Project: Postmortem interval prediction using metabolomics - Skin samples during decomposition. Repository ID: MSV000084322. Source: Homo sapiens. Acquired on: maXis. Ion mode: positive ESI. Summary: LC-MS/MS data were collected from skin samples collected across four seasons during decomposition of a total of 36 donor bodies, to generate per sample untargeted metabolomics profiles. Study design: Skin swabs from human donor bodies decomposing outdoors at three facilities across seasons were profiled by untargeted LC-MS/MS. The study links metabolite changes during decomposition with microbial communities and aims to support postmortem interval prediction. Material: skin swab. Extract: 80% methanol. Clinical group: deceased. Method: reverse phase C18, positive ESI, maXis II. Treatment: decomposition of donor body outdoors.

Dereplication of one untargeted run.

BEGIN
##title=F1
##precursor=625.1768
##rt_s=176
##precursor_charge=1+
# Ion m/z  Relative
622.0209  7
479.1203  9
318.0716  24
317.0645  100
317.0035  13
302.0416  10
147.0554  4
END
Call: Composition C28H33O16+; not identified further. (p = 0.99)

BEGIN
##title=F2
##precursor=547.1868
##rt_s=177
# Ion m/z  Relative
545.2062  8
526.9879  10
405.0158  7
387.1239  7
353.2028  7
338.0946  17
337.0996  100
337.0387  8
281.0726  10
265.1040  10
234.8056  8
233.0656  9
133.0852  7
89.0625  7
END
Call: Not annotated.

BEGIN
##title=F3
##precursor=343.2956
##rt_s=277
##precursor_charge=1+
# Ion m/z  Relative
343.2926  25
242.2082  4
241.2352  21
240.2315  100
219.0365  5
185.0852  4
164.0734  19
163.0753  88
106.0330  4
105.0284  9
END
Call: Fragment formulas: 240.2315 C15H30NO+, 163.0753 C10H11O2+. Composition C19H39N2O3+; not identified further. Likely class: Carboxylic acids and derivatives. (p = 1.00)

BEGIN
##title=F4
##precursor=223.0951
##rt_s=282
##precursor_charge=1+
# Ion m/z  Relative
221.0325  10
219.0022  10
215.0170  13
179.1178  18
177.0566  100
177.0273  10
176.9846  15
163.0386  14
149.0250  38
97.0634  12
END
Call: Peaks explained: 177.0566 C10H9O3+, 149.0250 C8H5O3+. C12H15O4+; most likely C12H14O4 as [M+H]+. No structure assigned. (p = 0.92).
Candidates for C12H14O4 [M+H]+, with the chance of each: Diethyl phthalate, CCOC(=O)c1ccccc1C(=O)OCC 30%; other 70%

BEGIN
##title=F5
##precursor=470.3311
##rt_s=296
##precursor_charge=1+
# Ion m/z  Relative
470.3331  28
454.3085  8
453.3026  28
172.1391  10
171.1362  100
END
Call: Assigned ions: 453.3026 C22H45O9+, 171.1362 C10H19O2+. C22H48NO9+; most likely C22H44O9 as [M+NH4]+. No structure assigned. Likely class: Fatty Acyls. (p = 0.99).
Candidates for C22H44O9 [M+NH4]+, with the chance of each: CCCCCCCC(=O)OCCOCCOCCOCCOCCOCCOCCO 49%; CCCCC(CC)C(=O)OCCOCCOCCOCCOCCOCCOCCO 25%; other 26%

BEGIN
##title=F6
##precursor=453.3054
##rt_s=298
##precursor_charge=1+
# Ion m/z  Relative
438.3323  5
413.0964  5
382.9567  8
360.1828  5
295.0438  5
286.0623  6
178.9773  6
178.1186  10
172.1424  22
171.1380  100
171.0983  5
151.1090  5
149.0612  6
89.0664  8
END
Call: Composition C22H45O9+; not identified further. This ion alone may not settle the call. (p = 0.96)

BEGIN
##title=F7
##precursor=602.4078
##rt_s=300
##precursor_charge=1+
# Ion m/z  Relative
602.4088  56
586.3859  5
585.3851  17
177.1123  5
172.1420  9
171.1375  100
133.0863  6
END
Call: Fragments: 585.3851 C28H57O12+, 177.1123 C8H17O4+, 171.1375 C10H19O2+, 133.0863 C6H13O3+. C28H60NO12+; most likely C28H56O12 as [M+NH4]+. No structure assigned. (p = 0.99).
Candidates for C28H56O12 [M+NH4]+, with the chance of each: CCCCC(CC)C(=O)OCCOCCOCCOCCOCCOCCOCCOCCOCCOCCO 30%; CCCCCCCC(=O)OCCOCCOCCOCCOCCOCCOCCOCCOCCOCCO 28%; other 42%

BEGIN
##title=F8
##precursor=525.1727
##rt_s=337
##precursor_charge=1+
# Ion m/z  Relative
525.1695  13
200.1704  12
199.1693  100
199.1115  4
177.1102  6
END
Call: C26H30NaO10+; most likely C26H30O10 as [M+Na]+. No structure assigned. This ion alone may not settle the call. (p = 0.92)

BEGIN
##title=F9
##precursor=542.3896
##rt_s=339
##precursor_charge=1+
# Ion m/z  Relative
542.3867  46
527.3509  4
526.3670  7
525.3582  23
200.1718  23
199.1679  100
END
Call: Fragment formulas: 525.3582 C26H53O10+, 199.1679 C12H23O2+. C26H56NO10+; most likely C26H52O10 as [M+NH4]+. No structure assigned. Likely class: Fatty Acyls. (p = 0.95).
Candidates for C26H52O10 [M+NH4]+, with the chance of each: CCCCCCCCCC(=O)OCCOCCOCCOCCOCCOCCOCCOCCO 46%; other 54%

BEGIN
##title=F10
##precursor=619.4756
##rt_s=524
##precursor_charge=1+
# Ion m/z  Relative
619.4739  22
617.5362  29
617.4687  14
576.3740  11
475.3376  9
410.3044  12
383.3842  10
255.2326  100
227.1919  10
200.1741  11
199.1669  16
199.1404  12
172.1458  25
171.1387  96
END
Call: Composition C34H67O9+; not identified further. This ion alone may not settle the call. (p = 0.92)

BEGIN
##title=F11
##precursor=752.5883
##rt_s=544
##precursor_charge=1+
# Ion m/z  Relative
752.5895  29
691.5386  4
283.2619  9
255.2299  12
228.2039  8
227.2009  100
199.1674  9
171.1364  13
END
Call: Peaks explained: 227.2009 C14H27O2+, 171.1364 C10H19O2+. C40H82NO11+; most likely C40H78O11 as [M+NH4]+. No structure assigned. Likely class: Glycerolipids. (p = 0.93).
Candidates for C40H78O11 [M+NH4]+, with the chance of each: CCCCCCCCCCCC(=O)OCCOCCOCCOCCOCCOCCOCCOCCOC(=O)CCCCCCCCCCC 51%; CCCCCCCCCCCCCC(=O)OCCOCCOCCOCCOCCOCCOCCOCCOC(=O)CCCCCCCCC (in silico) 6%; other 43%
